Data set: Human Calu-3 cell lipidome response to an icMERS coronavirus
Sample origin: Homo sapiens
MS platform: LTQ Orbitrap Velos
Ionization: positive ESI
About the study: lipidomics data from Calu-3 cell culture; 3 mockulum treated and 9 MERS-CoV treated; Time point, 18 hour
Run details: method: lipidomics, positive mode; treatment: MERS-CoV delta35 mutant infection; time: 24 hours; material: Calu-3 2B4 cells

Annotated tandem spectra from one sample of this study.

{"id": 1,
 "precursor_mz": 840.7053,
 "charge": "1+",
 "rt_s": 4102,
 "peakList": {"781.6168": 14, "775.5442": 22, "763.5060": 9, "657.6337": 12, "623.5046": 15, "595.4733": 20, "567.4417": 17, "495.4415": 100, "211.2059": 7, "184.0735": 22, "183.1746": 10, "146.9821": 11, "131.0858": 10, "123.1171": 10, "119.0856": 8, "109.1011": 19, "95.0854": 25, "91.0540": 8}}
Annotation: triacylglycerol; TG 50:6; C53H90O6; [M+NH4]+.
Peaks: m/z 657.6337 C48H81+ (C5H13NO6 lost); m/z 623.5046 C41H67O4+; m/z 595.4733 C39H63O4+; m/z 567.4417 C37H59O4+; m/z 495.4415 C31H59O4+; m/z 211.2059 C14H27O+; m/z 183.1746 C12H23O+; m/z 131.0858 C10H11+; m/z 123.1171 C9H15+; m/z 119.0856 C9H11+; m/z 109.1011 C8H13+; m/z 95.0854 C7H11+; m/z 91.0540 C7H7+

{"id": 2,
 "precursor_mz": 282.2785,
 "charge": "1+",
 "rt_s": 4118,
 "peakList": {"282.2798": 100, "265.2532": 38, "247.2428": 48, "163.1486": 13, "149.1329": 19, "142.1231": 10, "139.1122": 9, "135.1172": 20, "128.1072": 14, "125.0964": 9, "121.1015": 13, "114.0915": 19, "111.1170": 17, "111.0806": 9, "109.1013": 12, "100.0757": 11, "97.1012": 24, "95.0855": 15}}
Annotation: FA 18:1 amide, C18H35NO, [M+H]+ (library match).
Peaks: m/z 282.2798 precursor; m/z 265.2532 C18H33O+ (NH3 lost); m/z 247.2428 C18H31+ (H2O + NH3 lost); m/z 149.1329 C11H17+ (C7H19NO lost); m/z 142.1231 C8H16NO+ (C10H20 lost); m/z 139.1122 C9H15O+ (C9H21N lost); m/z 135.1172 C10H15+ (C8H21NO lost); m/z 128.1072 C7H14NO+ (C11H22 lost); m/z 125.0964 C8H13O+ (C10H23N lost); m/z 121.1015 C9H13+ (C9H23NO lost); m/z 114.0915 C6H12NO+ (C12H24 lost); m/z 111.1170 C8H15+ (C10H21NO lost); m/z 111.0806 C7H11O+ (C11H25N lost); m/z 109.1013 C8H13+ (C10H23NO lost); m/z 100.0757 C5H10NO+ (C13H26 lost); m/z 97.1012 C7H13+ (C11H23NO lost); m/z 95.0855 C7H11+ (C11H25NO lost)

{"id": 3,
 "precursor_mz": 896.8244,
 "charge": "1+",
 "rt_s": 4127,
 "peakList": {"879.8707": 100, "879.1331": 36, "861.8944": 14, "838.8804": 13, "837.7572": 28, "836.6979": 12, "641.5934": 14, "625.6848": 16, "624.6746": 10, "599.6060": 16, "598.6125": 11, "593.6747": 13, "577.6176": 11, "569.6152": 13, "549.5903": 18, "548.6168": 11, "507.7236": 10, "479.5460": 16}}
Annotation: Not annotated.

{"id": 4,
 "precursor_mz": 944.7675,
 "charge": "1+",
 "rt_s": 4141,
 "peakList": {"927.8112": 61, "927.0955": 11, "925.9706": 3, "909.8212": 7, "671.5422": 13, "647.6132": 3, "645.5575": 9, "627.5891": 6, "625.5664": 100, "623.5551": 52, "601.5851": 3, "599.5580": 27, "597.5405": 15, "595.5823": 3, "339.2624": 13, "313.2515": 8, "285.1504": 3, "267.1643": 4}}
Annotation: Composition C61H102NO6+; not identified further. Estimated probability 0.90.
Peaks: m/z 671.5422 C46H71O3+; m/z 627.5891 C46H75+; m/z 623.5551 C46H71+; m/z 599.5580 C44H71+; m/z 597.5405 C44H69+

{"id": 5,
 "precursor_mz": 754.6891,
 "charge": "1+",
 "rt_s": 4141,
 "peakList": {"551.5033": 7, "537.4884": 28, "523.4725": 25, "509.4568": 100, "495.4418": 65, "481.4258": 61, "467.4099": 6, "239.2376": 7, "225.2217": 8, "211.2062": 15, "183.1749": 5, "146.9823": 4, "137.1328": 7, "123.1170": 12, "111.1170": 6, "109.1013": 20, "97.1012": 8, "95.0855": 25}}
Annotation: triacylglycerol; TG 43:0; C46H88O6; [M+NH4]+.
Peaks: m/z 551.5033 C35H67O4+; m/z 537.4884 C34H65O4+; m/z 523.4725 C33H63O4+; m/z 509.4568 C32H61O4+; m/z 495.4418 C31H59O4+; m/z 481.4258 C30H57O4+; m/z 467.4099 C29H55O4+; m/z 239.2376 C16H31O+; m/z 225.2217 C15H29O+; m/z 211.2062 C14H27O+; m/z 183.1749 C12H23O+; m/z 137.1328 C10H17+; m/z 123.1170 C9H15+; m/z 111.1170 C8H15+; m/z 109.1013 C8H13+; m/z 97.1012 C7H13+; m/z 95.0855 C7H11+

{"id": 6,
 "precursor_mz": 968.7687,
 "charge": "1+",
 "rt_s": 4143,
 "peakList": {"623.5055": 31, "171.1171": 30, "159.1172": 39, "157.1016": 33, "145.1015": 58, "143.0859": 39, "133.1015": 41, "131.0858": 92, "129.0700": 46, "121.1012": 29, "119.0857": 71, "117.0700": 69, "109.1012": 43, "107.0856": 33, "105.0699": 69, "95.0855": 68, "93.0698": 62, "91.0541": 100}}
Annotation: TG 60:12, C63H98O6, [M+NH4]+ (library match).
Peaks: m/z 623.5055 C41H67O4+; m/z 171.1171 C13H15+; m/z 159.1172 C12H15+; m/z 157.1016 C12H13+; m/z 145.1015 C11H13+; m/z 143.0859 C11H11+; m/z 133.1015 C10H13+; m/z 131.0858 C10H11+; m/z 129.0700 C10H9+; m/z 121.1012 C9H13+; m/z 119.0857 C9H11+; m/z 117.0700 C9H9+; m/z 109.1012 C8H13+; m/z 107.0856 C8H11+; m/z 105.0699 C8H9+; m/z 95.0855 C7H11+; m/z 93.0698 C7H9+; m/z 91.0541 C7H7+

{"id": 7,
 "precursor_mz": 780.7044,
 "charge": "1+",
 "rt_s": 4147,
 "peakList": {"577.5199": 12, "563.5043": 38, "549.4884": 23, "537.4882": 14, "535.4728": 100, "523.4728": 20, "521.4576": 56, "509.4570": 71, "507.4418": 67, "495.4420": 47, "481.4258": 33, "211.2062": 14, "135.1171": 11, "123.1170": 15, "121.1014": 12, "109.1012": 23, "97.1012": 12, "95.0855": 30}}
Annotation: Level 3: TG 45:1 | C48H90O6 | [M+NH4]+.
Peaks: m/z 577.5199 C37H69O4+; m/z 563.5043 C36H67O4+; m/z 549.4884 C35H65O4+; m/z 537.4882 C34H65O4+; m/z 535.4728 C34H63O4+; m/z 523.4728 C33H63O4+; m/z 521.4576 C33H61O4+; m/z 509.4570 C32H61O4+; m/z 507.4418 C32H59O4+; m/z 495.4420 C31H59O4+; m/z 481.4258 C30H57O4+; m/z 211.2062 C14H27O+; m/z 135.1171 C10H15+; m/z 123.1170 C9H15+; m/z 121.1014 C9H13+; m/z 109.1012 C8H13+; m/z 97.1012 C7H13+; m/z 95.0855 C7H11+

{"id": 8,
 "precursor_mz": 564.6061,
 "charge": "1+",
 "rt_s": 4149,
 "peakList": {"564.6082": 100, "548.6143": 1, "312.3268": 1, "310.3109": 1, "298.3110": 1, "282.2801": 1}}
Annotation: Composition C38H78NO+; not identified further. Estimated probability 0.94.
Candidates for C38H77NO [M+H]+, with the chance of each: N-octadecylicosanamide, CCCCCCCCCCCCCCCCCCCC(=O)NCCCCCCCCCCCCCCCCCC (0.13); N-methyl-N-nonadecyloctadecanamide, CCCCCCCCCCCCCCCCCCCN(C)C(=O)CCCCCCCCCCCCCCCCC (0.06); N-ethyl-N-octadecyloctadecanamide, CCCCCCCCCCCCCCCCCCN(CC)C(=O)CCCCCCCCCCCCCCCCC (0.03); none of these (0.78)
Peaks: m/z 564.6082 precursor; m/z 312.3268 C20H42NO+; m/z 310.3109 C20H40NO+; m/z 298.3110 C19H40NO+; m/z 282.2801 C18H36NO+

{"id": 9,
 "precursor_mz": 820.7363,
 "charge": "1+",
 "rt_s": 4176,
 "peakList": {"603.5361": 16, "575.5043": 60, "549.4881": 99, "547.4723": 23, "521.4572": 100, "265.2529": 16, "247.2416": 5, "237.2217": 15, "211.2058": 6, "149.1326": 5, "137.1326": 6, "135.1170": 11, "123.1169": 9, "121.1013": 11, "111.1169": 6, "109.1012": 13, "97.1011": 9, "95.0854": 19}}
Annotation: Lipid: TG 48:2 (C51H94O6, [M+NH4]+).
Peaks: m/z 603.5361 C39H71O4+; m/z 575.5043 C37H67O4+; m/z 549.4881 C35H65O4+; m/z 547.4723 C35H63O4+; m/z 521.4572 C33H61O4+; m/z 265.2529 C18H33O+; m/z 247.2416 C18H31+; m/z 237.2217 C16H29O+; m/z 211.2058 C14H27O+; m/z 149.1326 C11H17+; m/z 137.1326 C10H17+; m/z 135.1170 C10H15+; m/z 123.1169 C9H15+; m/z 121.1013 C9H13+; m/z 111.1169 C8H15+; m/z 109.1012 C8H13+; m/z 97.1011 C7H13+; m/z 95.0854 C7H11+

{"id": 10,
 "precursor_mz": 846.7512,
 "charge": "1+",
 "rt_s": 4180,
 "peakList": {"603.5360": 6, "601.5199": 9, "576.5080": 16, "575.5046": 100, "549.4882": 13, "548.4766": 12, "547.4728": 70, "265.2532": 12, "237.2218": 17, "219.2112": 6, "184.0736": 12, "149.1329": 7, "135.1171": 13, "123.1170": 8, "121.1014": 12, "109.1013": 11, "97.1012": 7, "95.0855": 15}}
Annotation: triacylglycerol; TG 50:3; C53H96O6; [M+NH4]+.
Peaks: m/z 603.5360 C39H71O4+; m/z 601.5199 C39H69O4+; m/z 575.5046 C37H67O4+; m/z 549.4882 C35H65O4+; m/z 547.4728 C35H63O4+; m/z 265.2532 C18H33O+; m/z 237.2218 C16H29O+; m/z 219.2112 C16H27+; m/z 149.1329 C11H17+; m/z 135.1171 C10H15+; m/z 123.1170 C9H15+; m/z 121.1014 C9H13+; m/z 109.1013 C8H13+; m/z 97.1012 C7H13+; m/z 95.0855 C7H11+

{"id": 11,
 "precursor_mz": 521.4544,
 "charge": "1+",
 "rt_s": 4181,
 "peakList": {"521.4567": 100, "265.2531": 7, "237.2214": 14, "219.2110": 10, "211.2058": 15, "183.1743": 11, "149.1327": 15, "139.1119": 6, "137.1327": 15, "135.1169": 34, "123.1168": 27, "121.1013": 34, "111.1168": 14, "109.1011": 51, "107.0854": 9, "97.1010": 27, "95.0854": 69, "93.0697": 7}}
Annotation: Composition C33H61O4+; not identified further. Estimated probability 1.00.
Peaks: m/z 521.4567 precursor; m/z 265.2531 C18H33O+; m/z 237.2214 C16H29O+; m/z 219.2110 C16H27+; m/z 211.2058 C14H27O+; m/z 183.1743 C12H23O+; m/z 149.1327 C11H17+; m/z 139.1119 C9H15O+; m/z 137.1327 C10H17+; m/z 135.1169 C10H15+; m/z 123.1168 C9H15+; m/z 121.1013 C9H13+; m/z 111.1168 C8H15+; m/z 109.1011 C8H13+; m/z 107.0854 C8H11+; m/z 97.1010 C7H13+; m/z 95.0854 C7H11+; m/z 93.0697 C7H9+

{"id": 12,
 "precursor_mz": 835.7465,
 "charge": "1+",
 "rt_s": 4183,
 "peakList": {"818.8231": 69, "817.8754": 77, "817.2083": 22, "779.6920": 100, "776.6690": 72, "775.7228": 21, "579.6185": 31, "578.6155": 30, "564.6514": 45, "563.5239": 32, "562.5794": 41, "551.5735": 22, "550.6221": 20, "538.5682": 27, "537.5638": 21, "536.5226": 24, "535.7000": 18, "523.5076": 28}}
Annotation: Unknown.

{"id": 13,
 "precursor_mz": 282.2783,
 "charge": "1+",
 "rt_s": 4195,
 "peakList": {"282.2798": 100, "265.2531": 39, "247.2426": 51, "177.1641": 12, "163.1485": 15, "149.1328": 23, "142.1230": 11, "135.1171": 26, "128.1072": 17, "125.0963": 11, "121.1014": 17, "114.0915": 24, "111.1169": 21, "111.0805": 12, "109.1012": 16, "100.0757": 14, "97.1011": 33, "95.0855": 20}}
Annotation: [M+H]+ of FA 18:1 amide, C18H35NO; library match, given at the level the spectrum supports. The chain is known only by its carbons and double bonds.
Peaks: m/z 282.2798 precursor; m/z 265.2531 C18H33O+ (NH3 lost); m/z 247.2426 C18H31+ (H2O + NH3 lost); m/z 149.1328 C11H17+ (C7H19NO lost); m/z 142.1230 C8H16NO+ (C10H20 lost); m/z 135.1171 C10H15+ (C8H21NO lost); m/z 128.1072 C7H14NO+ (C11H22 lost); m/z 125.0963 C8H13O+ (C10H23N lost); m/z 121.1014 C9H13+ (C9H23NO lost); m/z 114.0915 C6H12NO+ (C12H24 lost); m/z 111.1169 C8H15+ (C10H21NO lost); m/z 111.0805 C7H11O+ (C11H25N lost); m/z 109.1012 C8H13+ (C10H23NO lost); m/z 100.0757 C5H10NO+ (C13H26 lost); m/z 97.1011 C7H13+ (C11H23NO lost); m/z 95.0855 C7H11+ (C11H25NO lost)

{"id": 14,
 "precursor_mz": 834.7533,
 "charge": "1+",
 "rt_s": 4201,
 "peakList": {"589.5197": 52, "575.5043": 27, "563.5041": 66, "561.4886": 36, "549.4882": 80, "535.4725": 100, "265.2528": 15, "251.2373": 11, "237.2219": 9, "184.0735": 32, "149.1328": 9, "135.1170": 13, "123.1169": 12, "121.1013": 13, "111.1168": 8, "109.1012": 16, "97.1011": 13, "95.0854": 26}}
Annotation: Level 3: TG 49:2 | C52H96O6 | [M+NH4]+.
Peaks: m/z 589.5197 C38H69O4+; m/z 575.5043 C37H67O4+; m/z 563.5041 C36H67O4+; m/z 561.4886 C36H65O4+; m/z 549.4882 C35H65O4+; m/z 535.4725 C34H63O4+; m/z 265.2528 C18H33O+; m/z 251.2373 C17H31O+; m/z 237.2219 C16H29O+; m/z 149.1328 C11H17+; m/z 135.1170 C10H15+; m/z 123.1169 C9H15+; m/z 121.1013 C9H13+; m/z 111.1168 C8H15+; m/z 109.1012 C8H13+; m/z 97.1011 C7H13+; m/z 95.0854 C7H11+

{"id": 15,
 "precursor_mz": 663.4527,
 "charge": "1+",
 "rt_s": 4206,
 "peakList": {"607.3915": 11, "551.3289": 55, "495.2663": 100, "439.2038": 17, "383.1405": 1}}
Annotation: Putatively Tris(2,4-di-tert-butylphenyl)phosphate (C42H63O4P, [M+H]+): CC(C)(C)c1ccc(OP(=O)(Oc2ccc(C(C)(C)C)cc2C(C)(C)C)Oc2ccc(C(C)(C)C)cc2C(C)(C)C)c(C(C)(C)C)c1.
Peaks: m/z 607.3915 C38H56O4P+ (C4H8 lost); m/z 551.3289 C34H48O4P+ (C8H16 lost); m/z 495.2663 C30H40O4P+ (C12H24 lost); m/z 439.2038 C26H32O4P+; m/z 383.1405 C22H24O4P+

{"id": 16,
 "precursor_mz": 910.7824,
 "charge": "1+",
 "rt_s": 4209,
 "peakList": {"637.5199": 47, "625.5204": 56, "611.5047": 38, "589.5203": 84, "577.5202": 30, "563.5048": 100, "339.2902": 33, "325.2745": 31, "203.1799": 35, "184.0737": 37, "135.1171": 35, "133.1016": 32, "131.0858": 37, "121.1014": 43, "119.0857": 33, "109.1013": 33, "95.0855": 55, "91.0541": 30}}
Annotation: Lipid: TG 55:6 (C58H100O6, [M+NH4]+).
Peaks: m/z 637.5199 C42H69O4+; m/z 625.5204 C41H69O4+; m/z 611.5047 C40H67O4+; m/z 589.5203 C38H69O4+; m/z 577.5202 C37H69O4+; m/z 563.5048 C36H67O4+; m/z 339.2902 C21H39O3+; m/z 325.2745 C20H37O3+; m/z 203.1799 C15H23+; m/z 135.1171 C10H15+; m/z 133.1016 C10H13+; m/z 131.0858 C10H11+; m/z 121.1014 C9H13+; m/z 119.0857 C9H11+; m/z 109.1013 C8H13+; m/z 95.0855 C7H11+; m/z 91.0541 C7H7+

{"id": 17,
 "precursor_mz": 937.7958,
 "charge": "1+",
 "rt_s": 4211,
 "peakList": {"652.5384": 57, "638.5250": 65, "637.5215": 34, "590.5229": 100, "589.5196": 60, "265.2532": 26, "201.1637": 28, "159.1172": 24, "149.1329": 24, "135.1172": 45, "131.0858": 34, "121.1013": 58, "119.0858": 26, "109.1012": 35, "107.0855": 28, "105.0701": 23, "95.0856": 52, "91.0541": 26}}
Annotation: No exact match. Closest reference: TG 57:7 ([M+NH4]+ 936.8015), shifted by +0.9952 (+N -CH). So [M+NH4]+ of C59H101NO6. The formula is firmer than the structure.
Peaks: m/z 637.5215 C42H69O4+; m/z 589.5196 C38H69O4+; m/z 265.2532 C18H33O+; m/z 201.1637 C15H21+; m/z 159.1172 C12H15+; m/z 149.1329 C11H17+; m/z 135.1172 C10H15+; m/z 131.0858 C10H11+; m/z 121.1013 C9H13+; m/z 119.0858 C9H11+; m/z 109.1012 C8H13+; m/z 107.0855 C8H11+; m/z 105.0701 C8H9+; m/z 95.0856 C7H11+; m/z 91.0541 C7H7+

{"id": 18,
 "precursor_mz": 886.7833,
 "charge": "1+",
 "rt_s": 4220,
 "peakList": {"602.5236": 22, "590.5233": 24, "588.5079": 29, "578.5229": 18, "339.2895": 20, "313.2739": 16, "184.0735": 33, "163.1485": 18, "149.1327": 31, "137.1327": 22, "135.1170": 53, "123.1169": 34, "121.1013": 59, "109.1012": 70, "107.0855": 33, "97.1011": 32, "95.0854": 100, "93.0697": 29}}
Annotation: C56H100O6, [M+NH4]+: TG 53:4 or an isomer (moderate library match). Only the total of carbons and double bonds is known.
Peaks: m/z 339.2895 C21H39O3+; m/z 313.2739 C19H37O3+; m/z 163.1485 C12H19+; m/z 149.1327 C11H17+; m/z 137.1327 C10H17+; m/z 135.1170 C10H15+; m/z 123.1169 C9H15+; m/z 121.1013 C9H13+; m/z 109.1012 C8H13+; m/z 107.0855 C8H11+; m/z 97.1011 C7H13+; m/z 95.0854 C7H11+; m/z 93.0697 C7H9+

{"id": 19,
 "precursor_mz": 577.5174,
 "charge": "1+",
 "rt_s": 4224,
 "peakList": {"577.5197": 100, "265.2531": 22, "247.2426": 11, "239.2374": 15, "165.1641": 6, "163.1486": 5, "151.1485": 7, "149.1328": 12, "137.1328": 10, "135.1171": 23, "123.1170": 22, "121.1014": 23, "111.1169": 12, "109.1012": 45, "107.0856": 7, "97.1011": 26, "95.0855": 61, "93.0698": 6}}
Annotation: Composition C37H69O4+; not identified further. Estimated probability 1.00.
Peaks: m/z 577.5197 precursor; m/z 265.2531 C18H33O+; m/z 247.2426 C18H31+; m/z 239.2374 C16H31O+; m/z 165.1641 C12H21+; m/z 163.1486 C12H19+; m/z 151.1485 C11H19+; m/z 149.1328 C11H17+; m/z 137.1328 C10H17+; m/z 135.1171 C10H15+; m/z 123.1170 C9H15+; m/z 121.1014 C9H13+; m/z 111.1169 C8H15+; m/z 109.1012 C8H13+; m/z 107.0856 C8H11+; m/z 97.1011 C7H13+; m/z 95.0855 C7H11+; m/z 93.0698 C7H9+

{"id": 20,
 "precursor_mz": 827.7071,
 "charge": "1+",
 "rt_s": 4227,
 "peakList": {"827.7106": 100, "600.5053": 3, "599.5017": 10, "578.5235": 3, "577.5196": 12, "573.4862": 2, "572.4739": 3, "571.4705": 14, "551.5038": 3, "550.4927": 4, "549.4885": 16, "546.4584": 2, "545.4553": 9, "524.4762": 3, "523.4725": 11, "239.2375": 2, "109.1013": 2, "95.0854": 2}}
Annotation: Ion C51H96NaO6+, likely [M+Na]+ of C51H96O6; structure open. Estimated probability 0.97.
Peaks: m/z 827.7106 precursor; m/z 599.5017 C37H68NaO4+; m/z 571.4705 C35H64NaO4+; m/z 239.2375 C16H31O+; m/z 109.1013 C8H13+; m/z 95.0854 C7H11+
